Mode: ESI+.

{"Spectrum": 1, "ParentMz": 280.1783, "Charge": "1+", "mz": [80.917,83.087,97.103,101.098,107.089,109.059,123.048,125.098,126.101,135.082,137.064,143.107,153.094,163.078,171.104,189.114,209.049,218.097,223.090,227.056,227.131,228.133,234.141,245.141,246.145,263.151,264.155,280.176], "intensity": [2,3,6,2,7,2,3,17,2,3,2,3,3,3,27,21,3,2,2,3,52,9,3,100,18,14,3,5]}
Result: Tentative: MG 9:1;O2 (C12H22O6, [M+NH4]+). Compound class: monoacylglycerol. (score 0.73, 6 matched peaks). It comes off at 3.0 min.
Peak assignments: m/z 125.098 C8H13O+ (C4H13NO5 lost) | m/z 135.082 C9H11O+ (C3H15NO5 lost) | m/z 171.104 C9H15O3+ (C3H11NO3 lost) | m/z 227.131 C12H19O4+ (2 H2O + NH3 lost) | m/z 245.141 C12H21O5+ (H2O + NH3 lost) | m/z 280.176 C12H26NO6+ precursor

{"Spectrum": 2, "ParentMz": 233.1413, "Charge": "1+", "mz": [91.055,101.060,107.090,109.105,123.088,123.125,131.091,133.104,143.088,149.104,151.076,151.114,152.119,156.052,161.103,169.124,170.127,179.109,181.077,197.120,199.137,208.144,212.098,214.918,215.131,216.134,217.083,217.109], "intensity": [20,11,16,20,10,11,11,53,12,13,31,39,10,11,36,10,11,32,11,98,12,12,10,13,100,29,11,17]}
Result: Likely formula C11H20O5 ([M+H]+, ion C11H21O5+). It comes off at 3.0 min.
Structure candidates for C11H20O5 [M+H]+, most likely first: 3-hydroxyundecanedioic acid, O=C(O)CCCCCCCC(O)CC(=O)O (0.19) | none of these (0.81)
Peak assignments: m/z 91.055 C7H7+ (C4H14O5 lost) | m/z 101.060 C5H9O2+ (C6H12O3 lost) | m/z 143.088 C11H11+ (H10O5 lost) | m/z 151.076 C9H11O2+ (C2H10O3 lost) | m/z 151.114 C10H15O+ (CH6O4 lost) | m/z 169.124 C10H17O2+ (CH2O2 + H2O lost) | m/z 179.109 C11H15O2+ (3 H2O lost) | m/z 197.120 C11H17O3+ (2 H2O lost) | m/z 215.131 C11H19O4+ (H2O lost) | m/z 217.109 C10H17O5+ (CH4 lost)

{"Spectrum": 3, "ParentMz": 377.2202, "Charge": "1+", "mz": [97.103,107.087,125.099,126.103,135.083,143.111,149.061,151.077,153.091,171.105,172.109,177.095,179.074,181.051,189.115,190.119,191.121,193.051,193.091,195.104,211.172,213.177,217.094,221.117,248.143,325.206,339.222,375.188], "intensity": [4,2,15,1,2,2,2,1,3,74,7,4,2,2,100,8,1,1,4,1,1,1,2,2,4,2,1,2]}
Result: The ion is C18H33O8+. Class: Fatty Acyls. It comes off at 3.1 min.
Peak assignments: m/z 171.105 C9H15O3+ | m/z 189.115 C9H17O4+ (C9H16O4 lost)

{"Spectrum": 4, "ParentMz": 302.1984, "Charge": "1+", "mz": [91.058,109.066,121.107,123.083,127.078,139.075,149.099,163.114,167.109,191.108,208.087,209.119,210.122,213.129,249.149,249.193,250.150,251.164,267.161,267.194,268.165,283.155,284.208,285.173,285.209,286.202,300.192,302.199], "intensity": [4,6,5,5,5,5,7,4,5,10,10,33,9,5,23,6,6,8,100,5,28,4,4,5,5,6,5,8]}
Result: Likely formula C15H24O5 ([M+NH4]+, ion C15H28NO5+). It comes off at 3.1 min.
Peak assignments: m/z 109.066 C7H9O+ (C8H19NO4 lost) | m/z 123.083 C8H11O+ (C7H17NO4 lost) | m/z 127.078 C7H11O2+ (C8H17NO3 lost) | m/z 139.075 C8H11O2+ (C7H17NO3 lost) | m/z 163.114 C11H15O+ (C4H13NO4 lost) | m/z 167.109 C10H15O2+ (C5H13NO3 lost) | m/z 191.108 C12H15O2+ (C3H13NO3 lost) | m/z 209.119 C12H17O3+ (C3H11NO2 lost) | m/z 213.129 C15H17O+ (H11NO4 lost) | m/z 249.149 C15H21O3+ (2 H2O + NH3 lost) | m/z 267.161 C15H23O4+ (H2O + NH3 lost) | m/z 285.173 C15H25O5+ (NH3 lost) | m/z 302.199 C15H28NO5+ precursor

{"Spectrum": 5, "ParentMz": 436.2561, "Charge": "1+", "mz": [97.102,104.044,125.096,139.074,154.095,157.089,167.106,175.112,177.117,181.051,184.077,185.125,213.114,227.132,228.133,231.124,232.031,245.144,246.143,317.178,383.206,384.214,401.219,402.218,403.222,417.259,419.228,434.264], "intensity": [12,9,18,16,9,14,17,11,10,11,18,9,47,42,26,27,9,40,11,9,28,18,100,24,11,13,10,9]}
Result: The ion is C20H38NO9+. It comes off at 4.2 min.
Peak assignments: m/z 97.102 C7H13+ | m/z 125.096 C8H13O+ | m/z 167.106 C10H15O2+ | m/z 175.112 C12H15O+ | m/z 181.051 C9H9O4+ | m/z 184.077 C12H10NO+ | m/z 213.114 C11H17O4+ | m/z 227.132 C12H19O4+ | m/z 231.124 C11H19O5+ | m/z 317.178 C19H25O4+ (CH13NO5 lost) | m/z 383.206 C20H31O7+ (2 H2O + NH3 lost) | m/z 401.219 C20H33O8+ (H2O + NH3 lost) | m/z 402.218 C19H32NO8+ (CH6O lost) | m/z 419.228 C20H35O9+ (NH3 lost)

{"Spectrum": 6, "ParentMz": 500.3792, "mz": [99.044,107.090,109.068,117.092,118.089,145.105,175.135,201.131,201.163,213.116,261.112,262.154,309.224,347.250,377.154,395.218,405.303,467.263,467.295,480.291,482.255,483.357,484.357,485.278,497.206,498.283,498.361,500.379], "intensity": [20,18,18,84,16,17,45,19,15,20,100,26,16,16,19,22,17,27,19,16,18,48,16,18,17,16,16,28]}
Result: No confident match or formula. It comes off at 4.4 min.

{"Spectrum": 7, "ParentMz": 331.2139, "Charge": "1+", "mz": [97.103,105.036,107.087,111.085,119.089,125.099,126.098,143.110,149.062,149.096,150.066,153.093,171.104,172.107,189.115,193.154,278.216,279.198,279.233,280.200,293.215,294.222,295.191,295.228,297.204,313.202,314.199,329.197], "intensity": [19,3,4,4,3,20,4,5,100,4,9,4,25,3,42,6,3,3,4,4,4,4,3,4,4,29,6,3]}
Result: Tentative composition C17H31O6+. It comes off at 4.7 min.
Structure candidates for C17H30O6 [M+H]+, most likely first: O=C(O)CCCCCCCOC(=O)CCCCCCCC(=O)O (in silico) (0.10) | none of these (0.90)
Peak assignments: m/z 97.103 C7H13+ | m/z 125.099 C8H13O+ | m/z 149.062 C9H9O2+ (C8H22O4 lost) | m/z 149.096 C10H13O+ (C7H18O5 lost) | m/z 171.104 C9H15O3+ (C8H16O3 lost) | m/z 189.115 C9H17O4+ (C8H14O2 lost) | m/z 313.202 C17H29O5+ (H2O lost)

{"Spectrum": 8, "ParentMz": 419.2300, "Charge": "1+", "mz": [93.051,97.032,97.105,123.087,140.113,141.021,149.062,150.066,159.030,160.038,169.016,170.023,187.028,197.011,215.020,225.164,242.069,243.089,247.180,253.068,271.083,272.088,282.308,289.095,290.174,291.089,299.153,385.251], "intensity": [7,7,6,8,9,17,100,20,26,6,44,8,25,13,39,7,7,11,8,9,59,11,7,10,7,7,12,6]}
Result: Likely formula C20H34O9 ([M+H]+, ion C20H35O9+). Class: Carboxylic acids and derivatives. It comes off at 5.5 min.
Peak assignments: m/z 141.021 C6H5O4+ | m/z 149.062 C9H9O2+ | m/z 159.030 C6H7O5+ | m/z 169.016 C7H5O5+ | m/z 197.011 C8H5O6+ | m/z 215.020 C8H7O7+ | m/z 225.164 C17H21+ (C3H14O9 lost) | m/z 243.089 C11H15O6+ (C9H20O3 lost) | m/z 289.095 C12H17O8+ (C8H18O lost) | m/z 299.153 C15H23O6+ (C5H12O3 lost)

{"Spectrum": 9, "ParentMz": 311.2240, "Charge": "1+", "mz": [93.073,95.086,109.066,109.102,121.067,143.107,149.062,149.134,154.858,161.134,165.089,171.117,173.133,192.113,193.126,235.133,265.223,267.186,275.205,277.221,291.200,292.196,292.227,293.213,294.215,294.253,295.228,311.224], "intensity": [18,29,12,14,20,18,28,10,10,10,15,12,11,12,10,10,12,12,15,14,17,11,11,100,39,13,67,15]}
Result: The ion is C18H31O4+. It comes off at 5.6 min.
Peak assignments: m/z 95.086 C7H11+ | m/z 109.066 C7H9O+ | m/z 109.102 C8H13+ | m/z 121.067 C8H9O+ (C10H22O3 lost) | m/z 143.107 C8H15O2+ (C10H16O2 lost) | m/z 149.062 C9H9O2+ (C9H22O2 lost) | m/z 149.134 C11H17+ (C7H14O4 lost) | m/z 161.134 C12H17+ (C6H14O4 lost) | m/z 171.117 C13H15+ (C5H16O4 lost) | m/z 193.126 C12H17O2+ (C6H14O2 lost) | m/z 275.205 C18H27O2+ (2 H2O lost) | m/z 293.213 C18H29O3+ (H2O lost) | m/z 311.224 C18H31O4+ precursor

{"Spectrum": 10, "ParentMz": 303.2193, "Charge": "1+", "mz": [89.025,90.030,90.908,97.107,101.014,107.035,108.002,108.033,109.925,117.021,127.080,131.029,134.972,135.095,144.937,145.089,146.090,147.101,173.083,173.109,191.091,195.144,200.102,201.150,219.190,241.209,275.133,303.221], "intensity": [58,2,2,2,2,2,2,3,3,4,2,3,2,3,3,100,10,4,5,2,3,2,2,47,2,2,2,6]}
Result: Likely formula C16H30O5 ([M+H]+, ion C16H31O5+). Class: Fatty Acyls. It comes off at 6.7 min.
Structure candidates for C16H30O5 [M+H]+, most likely first: dibutyl 2-butoxybutanedioate, CCCCOC(=O)CC(OCCCC)C(=O)OCCCC (0.50) | bis(2-methylpropyl) 2-(2-methylpropoxy)butanedioate, CC(C)COC(=O)CC(OCC(C)C)C(=O)OCC(C)C (0.15) | none of these (0.35)
Peak assignments: m/z 89.025 C3H5O3+ | m/z 145.089 C7H13O3+ (C9H18O2 lost) | m/z 173.083 C8H13O4+ (C8H18O lost) | m/z 201.150 C11H21O3+ (C5H10O2 lost) | m/z 303.221 C16H31O5+ precursor

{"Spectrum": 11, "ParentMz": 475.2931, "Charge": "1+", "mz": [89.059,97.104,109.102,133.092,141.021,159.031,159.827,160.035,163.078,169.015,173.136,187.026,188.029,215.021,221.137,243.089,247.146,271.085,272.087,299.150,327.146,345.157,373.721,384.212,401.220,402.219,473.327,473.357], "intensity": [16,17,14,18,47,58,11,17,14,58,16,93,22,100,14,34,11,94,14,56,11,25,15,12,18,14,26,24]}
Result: Likely formula C24H42O9 ([M+H]+, ion C24H43O9+). Class: Carboxylic acids and derivatives. It comes off at 7.0 min.
Structure candidates for C24H42O9 [M+H]+, most likely first: CCCCOC(=O)CC(C(=O)OCCCC)C(C(=O)OCCCC)C(O)C(=O)OCCCC (in silico) (0.15) | none of these (0.85)
Peak assignments: m/z 89.059 C4H9O2+ | m/z 109.102 C8H13+ | m/z 159.031 C6H7O5+ | m/z 163.078 C10H11O2+ | m/z 169.015 C7H5O5+ | m/z 187.026 C7H7O6+ | m/z 215.021 C8H7O7+ | m/z 243.089 C11H15O6+ | m/z 299.150 C15H23O6+ (C9H20O3 lost) | m/z 345.157 C16H25O8+ (C8H18O lost) | m/z 401.220 C20H33O8+ (C4H10O lost)

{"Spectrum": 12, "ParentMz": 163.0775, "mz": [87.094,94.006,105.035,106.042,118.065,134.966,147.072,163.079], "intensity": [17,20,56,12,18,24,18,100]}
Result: No confident match or formula. It comes off at 7.6 min.

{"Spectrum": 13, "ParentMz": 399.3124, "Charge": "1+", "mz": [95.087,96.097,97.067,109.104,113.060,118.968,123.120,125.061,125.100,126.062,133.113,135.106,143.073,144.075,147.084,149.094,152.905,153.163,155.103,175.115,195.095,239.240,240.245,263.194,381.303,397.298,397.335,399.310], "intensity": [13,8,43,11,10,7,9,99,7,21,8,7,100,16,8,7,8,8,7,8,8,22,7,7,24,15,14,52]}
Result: Likely formula C23H42O5 ([M+H]+, ion C23H43O5+). It comes off at 7.8 min.
Peak assignments: m/z 95.087 C7H11+ | m/z 97.067 C6H9O+ | m/z 109.104 C8H13+ | m/z 113.060 C6H9O2+ | m/z 125.061 C7H9O2+ | m/z 143.073 C7H11O3+ | m/z 175.115 C12H15O+ | m/z 239.240 C16H31O+ (C7H12O4 lost) | m/z 381.303 C23H41O4+ (H2O lost) | m/z 399.310 C23H43O5+ precursor

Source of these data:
Species: Homo sapiens
MS platform: maXis
Preparation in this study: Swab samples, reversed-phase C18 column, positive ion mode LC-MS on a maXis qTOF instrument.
Method: C18 column, positive mode, maXis
Material: skin swab, hand
Study: Surferbiome Morocco
Tags: surferbiome, americangut
